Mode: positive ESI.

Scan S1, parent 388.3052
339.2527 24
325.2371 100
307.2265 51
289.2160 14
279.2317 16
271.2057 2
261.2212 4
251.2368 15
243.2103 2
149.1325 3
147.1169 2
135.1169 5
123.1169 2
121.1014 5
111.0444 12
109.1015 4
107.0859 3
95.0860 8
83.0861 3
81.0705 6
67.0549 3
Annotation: Composition C21H42NO5+; not identified further. Confidence 1.00. tR 659 s.
Peak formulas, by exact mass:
81.0705 = C6H9+
95.0860 = C7H11+
109.1015 = C8H13+
111.0444 = C6H7O2+
121.1014 = C9H13+
135.1169 = C10H15+
251.2368 = C17H31O+ loss of C4H11NO4
261.2212 = C18H29O+ loss of C3H13NO4
279.2317 = C18H31O2+ loss of C3H11NO3
289.2160 = C19H29O2+ loss of C2H13NO3
307.2265 = C19H31O3+ loss of C2H11NO2
325.2371 = C19H33O4+ loss of C2H9NO
339.2527 = C20H35O4+ loss of CH7NO

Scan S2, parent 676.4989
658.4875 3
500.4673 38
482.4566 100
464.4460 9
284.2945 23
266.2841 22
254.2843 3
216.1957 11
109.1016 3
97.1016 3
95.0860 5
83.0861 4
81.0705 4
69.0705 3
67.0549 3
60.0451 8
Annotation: Ion C36H70NO10+, likely [M+H]+ of C36H69NO10; structure open. Confidence 0.96. tR 660 s.
Peak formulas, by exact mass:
60.0451 = C2H6NO+
81.0705 = C6H9+
95.0860 = C7H11+
216.1957 = C12H26NO2+
266.2841 = C18H36N+
284.2945 = C18H38NO+
464.4460 = C30H58NO2+
482.4566 = C30H60NO3+ loss of C6H10O7
500.4673 = C30H62NO4+ loss of C6H8O6
Chance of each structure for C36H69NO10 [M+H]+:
CCCCCCCCCCCCCCCC(O)C(COC1OC(C(=O)O)C(O)C(O)C1O)NC(=O)C(O)CCCCCCCCCC (in silico) 0.19
something else 0.81

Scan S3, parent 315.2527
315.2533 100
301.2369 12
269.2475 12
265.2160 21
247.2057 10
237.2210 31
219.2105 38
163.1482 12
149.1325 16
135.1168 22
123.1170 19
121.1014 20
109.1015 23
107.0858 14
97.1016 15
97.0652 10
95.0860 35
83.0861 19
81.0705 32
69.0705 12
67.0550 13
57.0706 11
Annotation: Ion C18H35O4+, likely [M+H]+ of C18H34O4; structure open. Confidence 0.96. tR 663 s.
Peak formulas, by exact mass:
57.0706 = C4H9+
67.0550 = C5H7+
69.0705 = C5H9+
81.0705 = C6H9+
83.0861 = C6H11+
95.0860 = C7H11+
97.0652 = C6H9O+
97.1016 = C7H13+
107.0858 = C8H11+
109.1015 = C8H13+
121.1014 = C9H13+ loss of C9H22O4
123.1170 = C9H15+ loss of C9H20O4
135.1168 = C10H15+ loss of C8H20O4
149.1325 = C11H17+ loss of C7H18O4
163.1482 = C12H19+ loss of C6H16O4
219.2105 = C16H27+ loss of C2H8O4
237.2210 = C16H29O+ loss of C2H6O3
247.2057 = C17H27O+ loss of CH8O3
265.2160 = C17H29O2+ loss of CH6O2
269.2475 = C17H33O2+ loss of CH2O2
315.2533 = C18H35O4+ precursor

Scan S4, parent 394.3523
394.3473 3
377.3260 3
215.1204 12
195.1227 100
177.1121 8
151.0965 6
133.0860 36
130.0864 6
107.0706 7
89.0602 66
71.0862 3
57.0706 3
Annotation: Ion C21H48NO5+, likely [M+NH4]+ of C21H44O5; structure open. Likely class: Organooxygen compounds. Confidence 0.98. tR 663 s.
Peak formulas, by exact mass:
107.0706 = C4H11O3+
151.0965 = C6H15O4+
195.1227 = C8H19O5+ loss of C13H29N
Chance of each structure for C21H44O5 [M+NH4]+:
2-[2-[2-(2-tridecoxyethoxy)ethoxy]ethoxy]ethanol, CCCCCCCCCCCCCOCCOCCOCCOCCO 0.13
2-[2-[2-(2-tridecan-7-yloxyethoxy)ethoxy]ethoxy]ethanol, CCCCCCC(CCCCCC)OCCOCCOCCOCCO 0.06
CCCCCCCCCCCC(C)OCCOCCOCCOCCO (in silico) 0.04
something else 0.77

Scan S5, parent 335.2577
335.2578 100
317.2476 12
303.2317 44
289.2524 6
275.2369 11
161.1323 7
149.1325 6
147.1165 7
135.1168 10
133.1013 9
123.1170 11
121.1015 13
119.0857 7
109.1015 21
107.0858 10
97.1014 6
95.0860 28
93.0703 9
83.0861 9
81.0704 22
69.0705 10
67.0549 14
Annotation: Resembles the [M+H]+ spectrum of Isomuronic acid (CC(=O)CCCCCCCCCCCCCC1OC(=O)C(C)=C1C(=O)O, m/z 367.2479); the precursor differs by -O2. Formula C21H34O3, [M+H]+. Reads as two oxygens fewer. Treat the relationship as a lead only. tR 665 s.
Peak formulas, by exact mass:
67.0549 = C5H7+
69.0705 = C5H9+
81.0704 = C6H9+
83.0861 = C6H11+
93.0703 = C7H9+
95.0860 = C7H11+
97.1014 = C7H13+
107.0858 = C8H11+
109.1015 = C8H13+
119.0857 = C9H11+
121.1015 = C9H13+
123.1170 = C9H15+
133.1013 = C10H13+
135.1168 = C10H15+
147.1165 = C11H15+ loss of C10H20O3
149.1325 = C11H17+ loss of C10H18O3
161.1323 = C12H17+ loss of C9H18O3
275.2369 = C19H31O+ loss of C2H4O2
289.2524 = C20H33O+ loss of CH2O2
303.2317 = C20H31O2+ loss of CH4O
317.2476 = C21H33O2+ loss of H2O
335.2578 = C21H35O3+ precursor

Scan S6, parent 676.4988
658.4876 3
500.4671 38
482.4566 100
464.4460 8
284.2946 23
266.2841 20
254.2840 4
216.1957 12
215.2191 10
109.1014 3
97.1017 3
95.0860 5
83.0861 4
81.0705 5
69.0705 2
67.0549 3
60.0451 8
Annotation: Ion C36H70NO10+, likely [M+H]+ of C36H69NO10; structure open. Confidence 0.96. tR 666 s.
Peak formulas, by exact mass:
60.0451 = C2H6NO+
81.0705 = C6H9+
95.0860 = C7H11+
216.1957 = C12H26NO2+
266.2841 = C18H36N+
284.2946 = C18H38NO+
464.4460 = C30H58NO2+
482.4566 = C30H60NO3+ loss of C6H10O7
500.4671 = C30H62NO4+ loss of C6H8O6
Chance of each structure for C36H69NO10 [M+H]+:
CCCCCCCCCCCCCCCC(O)C(COC1OC(C(=O)O)C(O)C(O)C1O)NC(=O)C(O)CCCCCCCCCC (in silico) 0.19
something else 0.81

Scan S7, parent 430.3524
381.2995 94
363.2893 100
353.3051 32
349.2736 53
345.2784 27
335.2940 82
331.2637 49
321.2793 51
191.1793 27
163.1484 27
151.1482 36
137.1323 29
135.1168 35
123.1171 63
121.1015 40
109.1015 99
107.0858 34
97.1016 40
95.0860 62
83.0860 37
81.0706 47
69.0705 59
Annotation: Ion C24H48NO5+, likely [M+NH4]+ of C24H44O5; structure open. Confidence 0.95. tR 666 s.
Peak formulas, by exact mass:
69.0705 = C5H9+
81.0706 = C6H9+
83.0860 = C6H11+
95.0860 = C7H11+
97.1016 = C7H13+
107.0858 = C8H11+
109.1015 = C8H13+
121.1015 = C9H13+
123.1171 = C9H15+
135.1168 = C10H15+
137.1323 = C10H17+
151.1482 = C11H19+
163.1484 = C12H19+
191.1793 = C14H23+
321.2793 = C21H37O2+ loss of C3H11NO3
331.2637 = C22H35O2+ loss of C2H13NO3
349.2736 = C22H37O3+ loss of C2H11NO2
353.3051 = C22H41O3+ loss of C2H7NO2
363.2893 = C23H39O3+ loss of CH9NO2

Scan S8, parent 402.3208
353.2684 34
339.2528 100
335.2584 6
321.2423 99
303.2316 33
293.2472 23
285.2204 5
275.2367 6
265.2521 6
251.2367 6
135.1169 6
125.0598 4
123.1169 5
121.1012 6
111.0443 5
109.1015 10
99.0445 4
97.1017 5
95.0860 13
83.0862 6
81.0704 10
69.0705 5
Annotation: Ion C22H44NO5+, likely [M+NH4]+ of C22H40O5; structure open. Confidence 0.98. tR 667 s.
Peak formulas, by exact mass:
69.0705 = C5H9+
81.0704 = C6H9+
83.0862 = C6H11+
95.0860 = C7H11+
97.1017 = C7H13+
99.0445 = C5H7O2+
109.1015 = C8H13+
111.0443 = C6H7O2+
121.1012 = C9H13+
123.1169 = C9H15+
125.0598 = C7H9O2+
135.1169 = C10H15+
251.2367 = C17H31O+ loss of C5H13NO4
275.2367 = C19H31O+ loss of C3H13NO4
293.2472 = C19H33O2+ loss of C3H11NO3
303.2316 = C20H31O2+ loss of C2H13NO3
321.2423 = C20H33O3+ loss of C2H11NO2
335.2584 = C21H35O3+ loss of CH9NO2
339.2528 = C20H35O4+ loss of C2H9NO
353.2684 = C21H37O4+ loss of CH7NO

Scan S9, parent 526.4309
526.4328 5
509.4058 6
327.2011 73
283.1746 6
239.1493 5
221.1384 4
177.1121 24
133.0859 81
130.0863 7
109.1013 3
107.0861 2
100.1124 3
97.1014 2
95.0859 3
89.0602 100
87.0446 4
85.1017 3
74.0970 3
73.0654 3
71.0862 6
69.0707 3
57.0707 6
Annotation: Ion C27H60NO8+, likely [M+NH4]+ of C27H56O8; structure open. Likely class: Organooxygen compounds. Confidence 0.97. tR 667 s.
Peak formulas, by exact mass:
57.0707 = C4H9+
71.0862 = C5H11+
87.0446 = C4H7O2+
239.1493 = C10H23O6+
327.2011 = C14H31O8+ loss of C13H29N
509.4058 = C27H57O8+ loss of NH3
526.4328 = C27H60NO8+ precursor
Chance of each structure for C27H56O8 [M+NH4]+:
CCCCCCCCCCCCCOCCOCCOCCOCCOCCOCCOCCO 0.19
CCCCCCCCCCCC(C)OCCOCCOCCOCCOCCOCCOCCO (in silico) 0.10
something else 0.71

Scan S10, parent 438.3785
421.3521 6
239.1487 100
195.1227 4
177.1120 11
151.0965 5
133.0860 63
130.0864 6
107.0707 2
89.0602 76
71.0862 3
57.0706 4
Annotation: Ion C23H52NO6+, likely [M+NH4]+ of C23H48O6; structure open. Likely class: Organooxygen compounds. Confidence 0.95. tR 668 s.
Peak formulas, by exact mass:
151.0965 = C6H15O4+
239.1487 = C10H23O6+ loss of C13H29N
421.3521 = C23H49O6+ loss of NH3
Chance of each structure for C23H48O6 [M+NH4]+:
2-[2-[2-[2-(2-tridecoxyethoxy)ethoxy]ethoxy]ethoxy]ethanol, CCCCCCCCCCCCCOCCOCCOCCOCCOCCO 0.22
CCCCCCCCCCCC(C)OCCOCCOCCOCCOCCO (in silico) 0.05
something else 0.73

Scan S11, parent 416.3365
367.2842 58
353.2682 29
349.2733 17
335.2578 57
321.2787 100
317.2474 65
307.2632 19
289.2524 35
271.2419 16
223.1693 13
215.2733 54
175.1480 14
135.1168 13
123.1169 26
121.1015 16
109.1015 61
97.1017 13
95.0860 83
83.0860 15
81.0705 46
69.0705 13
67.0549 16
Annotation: Ion C23H46NO5+, likely [M+NH4]+ of C23H42O5; structure open. Confidence 0.98. tR 668 s.
Peak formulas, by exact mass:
67.0549 = C5H7+
69.0705 = C5H9+
81.0705 = C6H9+
83.0860 = C6H11+
95.0860 = C7H11+
97.1017 = C7H13+
109.1015 = C8H13+
121.1015 = C9H13+
123.1169 = C9H15+
135.1168 = C10H15+
175.1480 = C13H19+
223.1693 = C14H23O2+ loss of C9H23NO3
271.2419 = C20H31+ loss of C3H15NO5
289.2524 = C20H33O+ loss of C3H13NO4
307.2632 = C20H35O2+ loss of C3H11NO3
317.2474 = C21H33O2+ loss of C2H13NO3
321.2787 = C21H37O2+ loss of C2H9NO3
335.2578 = C21H35O3+ loss of C2H11NO2
367.2842 = C22H39O4+ loss of CH7NO

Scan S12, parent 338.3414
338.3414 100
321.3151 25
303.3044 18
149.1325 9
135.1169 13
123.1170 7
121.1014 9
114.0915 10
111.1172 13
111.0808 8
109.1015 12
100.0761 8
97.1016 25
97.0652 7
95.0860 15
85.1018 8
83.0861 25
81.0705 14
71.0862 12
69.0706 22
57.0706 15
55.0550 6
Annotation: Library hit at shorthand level: FA 22:1 amide | C22H43NO | [M+H]+. Belongs to fatty acid amide. tR 669 s.
Peak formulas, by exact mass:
55.0550 = C4H7+
57.0706 = C4H9+
69.0706 = C5H9+
71.0862 = C5H11+
81.0705 = C6H9+
83.0861 = C6H11+
85.1018 = C6H13+
95.0860 = C7H11+
97.0652 = C6H9O+
97.1016 = C7H13+
100.0761 = C5H10NO+
109.1015 = C8H13+
111.0808 = C7H11O+
111.1172 = C8H15+
114.0915 = C6H12NO+
121.1014 = C9H13+
123.1170 = C9H15+
135.1169 = C10H15+
149.1325 = C11H17+ loss of C11H27NO
303.3044 = C22H39+ loss of H2O + NH3
321.3151 = C22H41O+ loss of NH3
338.3414 = C22H44NO+ precursor

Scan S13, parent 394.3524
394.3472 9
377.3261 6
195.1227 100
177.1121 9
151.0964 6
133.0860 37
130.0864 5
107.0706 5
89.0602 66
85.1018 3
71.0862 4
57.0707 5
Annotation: Ion C21H48NO5+, likely [M+NH4]+ of C21H44O5; structure open. Likely class: Organooxygen compounds. Confidence 0.98. tR 669 s.
Peak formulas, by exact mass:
57.0707 = C4H9+
107.0706 = C4H11O3+
151.0964 = C6H15O4+
195.1227 = C8H19O5+ loss of C13H29N
377.3261 = C21H45O5+ loss of NH3
Chance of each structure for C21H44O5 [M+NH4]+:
2-[2-[2-(2-tridecoxyethoxy)ethoxy]ethoxy]ethanol, CCCCCCCCCCCCCOCCOCCOCCOCCO 0.13
2-[2-[2-(2-tridecan-7-yloxyethoxy)ethoxy]ethoxy]ethanol, CCCCCCC(CCCCCC)OCCOCCOCCOCCO 0.06
CCCCCCCCCCCC(C)OCCOCCOCCOCCO (in silico) 0.04
something else 0.77

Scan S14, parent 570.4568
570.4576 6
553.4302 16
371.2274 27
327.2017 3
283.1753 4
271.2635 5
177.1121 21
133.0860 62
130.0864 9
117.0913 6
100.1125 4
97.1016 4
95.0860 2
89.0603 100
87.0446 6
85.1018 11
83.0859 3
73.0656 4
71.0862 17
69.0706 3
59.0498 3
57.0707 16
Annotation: Composition C29H64NO9+; not identified further. Likely class: Organooxygen compounds. Confidence 1.00. tR 670 s.
Peak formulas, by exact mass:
57.0707 = C4H9+
71.0862 = C5H11+
85.1018 = C6H13+
87.0446 = C4H7O2+
89.0603 = C4H9O2+
117.0913 = C6H13O2+
133.0860 = C6H13O3+
177.1121 = C8H17O4+
271.2635 = C17H35O2+
371.2274 = C16H35O9+ loss of C13H29N
570.4576 = C29H64NO9+ precursor

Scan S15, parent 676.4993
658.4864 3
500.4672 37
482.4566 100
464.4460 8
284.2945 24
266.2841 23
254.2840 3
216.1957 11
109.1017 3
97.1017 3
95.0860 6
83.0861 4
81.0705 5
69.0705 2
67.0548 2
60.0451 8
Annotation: Ion C36H70NO10+, likely [M+H]+ of C36H69NO10; structure open. Confidence 0.96. tR 672 s.
Peak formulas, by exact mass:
60.0451 = C2H6NO+
81.0705 = C6H9+
83.0861 = C6H11+
95.0860 = C7H11+
216.1957 = C12H26NO2+
266.2841 = C18H36N+
284.2945 = C18H38NO+
464.4460 = C30H58NO2+
482.4566 = C30H60NO3+ loss of C6H10O7
500.4672 = C30H62NO4+ loss of C6H8O6
Chance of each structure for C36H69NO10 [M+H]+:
CCCCCCCCCCCCCCCC(O)C(COC1OC(C(=O)O)C(O)C(O)C1O)NC(=O)C(O)CCCCCCCCCC (in silico) 0.19
something else 0.81

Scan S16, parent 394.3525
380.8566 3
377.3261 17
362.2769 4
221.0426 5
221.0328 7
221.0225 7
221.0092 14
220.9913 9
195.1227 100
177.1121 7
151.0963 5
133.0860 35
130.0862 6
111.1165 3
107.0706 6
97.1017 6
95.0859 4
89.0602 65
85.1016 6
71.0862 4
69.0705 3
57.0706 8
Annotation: Ion C21H48NO5+, likely [M+NH4]+ of C21H44O5; structure open. Likely class: Organooxygen compounds. Confidence 0.95. tR 676 s.
Peak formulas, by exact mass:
57.0706 = C4H9+
71.0862 = C5H11+
85.1016 = C6H13+
97.1017 = C7H13+
107.0706 = C4H11O3+
151.0963 = C6H15O4+
195.1227 = C8H19O5+ loss of C13H29N
377.3261 = C21H45O5+ loss of NH3
Chance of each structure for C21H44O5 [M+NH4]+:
2-[2-[2-(2-tridecoxyethoxy)ethoxy]ethoxy]ethanol, CCCCCCCCCCCCCOCCOCCOCCOCCO 0.30
2-[2-[2-[2-(11-methyldodecoxy)ethoxy]ethoxy]ethoxy]ethanol, CC(C)CCCCCCCCCCOCCOCCOCCOCCO 0.05
something else 0.65

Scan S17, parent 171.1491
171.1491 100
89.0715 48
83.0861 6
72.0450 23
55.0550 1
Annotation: Ion C9H19N2O+, likely [M+H]+ of C9H18N2O; structure open. Confidence 0.90. tR 677 s.
Peak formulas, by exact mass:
72.0450 = C3H6NO+ loss of C6H13N
83.0861 = C6H11+ loss of C3H8N2O
89.0715 = C3H9N2O+ loss of C6H10
171.1491 = C9H19N2O+ precursor
Chance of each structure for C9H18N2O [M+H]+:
3-Cyclohexyl-1,1-dimethylurea, CN(C)C(=O)NC1CCCCC1 0.28
something else 0.72

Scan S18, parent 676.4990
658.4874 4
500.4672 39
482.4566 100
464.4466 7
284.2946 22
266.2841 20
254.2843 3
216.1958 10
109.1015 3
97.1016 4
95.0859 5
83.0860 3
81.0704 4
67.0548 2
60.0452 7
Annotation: Ion C36H70NO10+, likely [M+H]+ of C36H69NO10; structure open. Confidence 0.96. tR 678 s.
Peak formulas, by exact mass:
60.0452 = C2H6NO+
81.0704 = C6H9+
95.0859 = C7H11+
97.1016 = C7H13+
216.1958 = C12H26NO2+
266.2841 = C18H36N+
284.2946 = C18H38NO+
464.4466 = C30H58NO2+
482.4566 = C30H60NO3+ loss of C6H10O7
500.4672 = C30H62NO4+ loss of C6H8O6
Chance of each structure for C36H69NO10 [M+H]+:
CCCCCCCCCCCCCCCC(O)C(COC1OC(C(=O)O)C(O)C(O)C1O)NC(=O)C(O)CCCCCCCCCC (in silico) 0.19
something else 0.81

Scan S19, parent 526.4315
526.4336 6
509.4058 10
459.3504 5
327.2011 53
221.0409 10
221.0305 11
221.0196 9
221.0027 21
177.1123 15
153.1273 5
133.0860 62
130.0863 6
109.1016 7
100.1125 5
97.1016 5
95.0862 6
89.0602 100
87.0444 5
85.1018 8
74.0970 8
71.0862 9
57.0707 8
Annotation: Ion C27H60NO8+, likely [M+NH4]+ of C27H56O8; structure open. Likely class: Organooxygen compounds. Confidence 0.93. tR 678 s.
Peak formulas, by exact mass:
57.0707 = C4H9+
71.0862 = C5H11+
85.1018 = C6H13+
87.0444 = C4H7O2+
95.0862 = C7H11+
97.1016 = C7H13+
109.1016 = C8H13+
153.1273 = C10H17O+
327.2011 = C14H31O8+ loss of C13H29N
509.4058 = C27H57O8+ loss of NH3
526.4336 = C27H60NO8+ precursor
Chance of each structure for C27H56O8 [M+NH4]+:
CCCCCCCCCCCCCOCCOCCOCCOCCOCCOCCOCCO 0.19
CCCCCCCCCCCC(C)OCCOCCOCCOCCOCCOCCOCCO (in silico) 0.10
something else 0.71

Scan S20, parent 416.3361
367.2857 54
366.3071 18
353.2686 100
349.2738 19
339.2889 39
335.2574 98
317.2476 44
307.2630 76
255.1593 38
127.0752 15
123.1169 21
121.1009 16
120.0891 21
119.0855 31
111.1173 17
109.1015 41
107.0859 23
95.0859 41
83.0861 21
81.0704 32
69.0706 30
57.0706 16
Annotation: Ion C23H46NO5+, likely [M+NH4]+ of C23H42O5; structure open. Confidence 0.98. tR 681 s.
Peak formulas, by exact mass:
57.0706 = C4H9+
69.0706 = C5H9+
81.0704 = C6H9+
83.0861 = C6H11+
95.0859 = C7H11+
107.0859 = C8H11+
109.1015 = C8H13+
111.1173 = C8H15+
119.0855 = C9H11+
121.1009 = C9H13+
123.1169 = C9H15+
127.0752 = C7H11O2+
307.2630 = C20H35O2+ loss of C3H11NO3
317.2476 = C21H33O2+ loss of C2H13NO3
349.2738 = C22H37O3+ loss of CH9NO2
353.2686 = C21H37O4+ loss of C2H9NO
367.2857 = C22H39O4+ loss of CH7NO

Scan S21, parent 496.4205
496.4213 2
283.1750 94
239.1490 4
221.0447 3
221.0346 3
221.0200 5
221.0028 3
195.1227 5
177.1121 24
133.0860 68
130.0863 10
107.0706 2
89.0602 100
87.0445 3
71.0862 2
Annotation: Ion C26H58NO7+, likely [M+NH4]+ of C26H54O7; structure open. Likely class: Organooxygen compounds. Confidence 0.91. tR 682 s.
Peak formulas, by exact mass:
195.1227 = C8H19O5+
283.1750 = C12H27O7+
496.4213 = C26H58NO7+ precursor
Chance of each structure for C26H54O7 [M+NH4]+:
3,6,9,12,15,18-Hexaoxadotriacontan-1-ol, CCCCCCCCCCCCCCOCCOCCOCCOCCOCCOCCO 0.30
CCCCCCCCCCCCC(C)OCCOCCOCCOCCOCCOCCO (in silico) 0.07
something else 0.63

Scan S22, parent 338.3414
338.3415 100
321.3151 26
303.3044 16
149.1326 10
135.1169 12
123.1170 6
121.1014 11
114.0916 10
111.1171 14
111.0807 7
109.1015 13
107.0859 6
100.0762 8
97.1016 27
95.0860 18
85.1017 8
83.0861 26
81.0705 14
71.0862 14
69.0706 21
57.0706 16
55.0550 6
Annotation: Composition C22H44NO+; not identified further. Likely class: Fatty Acyls. Confidence 1.00. tR 682 s.
Peak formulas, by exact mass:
55.0550 = C4H7+
57.0706 = C4H9+
69.0706 = C5H9+
71.0862 = C5H11+
81.0705 = C6H9+
83.0861 = C6H11+
85.1017 = C6H13+
95.0860 = C7H11+
97.1016 = C7H13+
100.0762 = C5H10NO+
107.0859 = C8H11+
109.1015 = C8H13+
111.0807 = C7H11O+
111.1171 = C8H15+
114.0916 = C6H12NO+
121.1014 = C9H13+
123.1170 = C9H15+
135.1169 = C10H15+
149.1326 = C11H17+ loss of C11H27NO
303.3044 = C22H39+ loss of H2O + NH3
321.3151 = C22H41O+ loss of NH3
338.3415 = C22H44NO+ precursor

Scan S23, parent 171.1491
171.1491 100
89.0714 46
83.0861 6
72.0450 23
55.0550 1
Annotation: Ion C9H19N2O+, likely [M+H]+ of C9H18N2O; structure open. Confidence 0.90. tR 683 s.
Peak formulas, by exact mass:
72.0450 = C3H6NO+ loss of C6H13N
83.0861 = C6H11+ loss of C3H8N2O
89.0714 = C3H9N2O+ loss of C6H10
171.1491 = C9H19N2O+ precursor
Chance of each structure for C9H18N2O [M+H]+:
3-Cyclohexyl-1,1-dimethylurea, CN(C)C(=O)NC1CCCCC1 0.28
something else 0.72

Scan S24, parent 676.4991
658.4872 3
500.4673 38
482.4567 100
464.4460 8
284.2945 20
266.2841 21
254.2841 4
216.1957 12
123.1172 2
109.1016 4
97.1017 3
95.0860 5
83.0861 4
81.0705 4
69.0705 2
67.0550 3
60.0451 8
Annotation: Ion C36H70NO10+, likely [M+H]+ of C36H69NO10; structure open. Confidence 0.96. tR 684 s.
Peak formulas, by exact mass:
60.0451 = C2H6NO+
81.0705 = C6H9+
95.0860 = C7H11+
216.1957 = C12H26NO2+
254.2841 = C17H36N+
266.2841 = C18H36N+
284.2945 = C18H38NO+
464.4460 = C30H58NO2+
482.4567 = C30H60NO3+ loss of C6H10O7
500.4673 = C30H62NO4+ loss of C6H8O6
Chance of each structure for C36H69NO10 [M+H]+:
CCCCCCCCCCCCCCCC(O)C(COC1OC(C(=O)O)C(O)C(O)C1O)NC(=O)C(O)CCCCCCCCCC (in silico) 0.19
something else 0.81

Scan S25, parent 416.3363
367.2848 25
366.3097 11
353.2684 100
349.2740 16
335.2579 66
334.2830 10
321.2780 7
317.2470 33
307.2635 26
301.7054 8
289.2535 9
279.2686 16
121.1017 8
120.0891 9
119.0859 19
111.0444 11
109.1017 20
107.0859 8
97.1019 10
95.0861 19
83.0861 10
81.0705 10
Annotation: Ion C23H46NO5+, likely [M+NH4]+ of C23H42O5; structure open. Confidence 0.96. tR 686 s.
Peak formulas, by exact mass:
81.0705 = C6H9+
83.0861 = C6H11+
95.0861 = C7H11+
97.1019 = C7H13+
107.0859 = C8H11+
109.1017 = C8H13+
111.0444 = C6H7O2+
119.0859 = C9H11+
121.1017 = C9H13+
279.2686 = C19H35O+ loss of C4H11NO4
289.2535 = C20H33O+ loss of C3H13NO4
307.2635 = C20H35O2+ loss of C3H11NO3
335.2579 = C21H35O3+ loss of C2H11NO2
349.2740 = C22H37O3+ loss of CH9NO2
353.2684 = C21H37O4+ loss of C2H9NO
367.2848 = C22H39O4+ loss of CH7NO

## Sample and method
Source given for the study: environmental samples
Preparation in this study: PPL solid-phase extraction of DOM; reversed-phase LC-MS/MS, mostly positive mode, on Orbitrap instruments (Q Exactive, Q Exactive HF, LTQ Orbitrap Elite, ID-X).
Method: laboratory 8
Material: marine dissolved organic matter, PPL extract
Extract: PPL solid-phase extraction
Dataset: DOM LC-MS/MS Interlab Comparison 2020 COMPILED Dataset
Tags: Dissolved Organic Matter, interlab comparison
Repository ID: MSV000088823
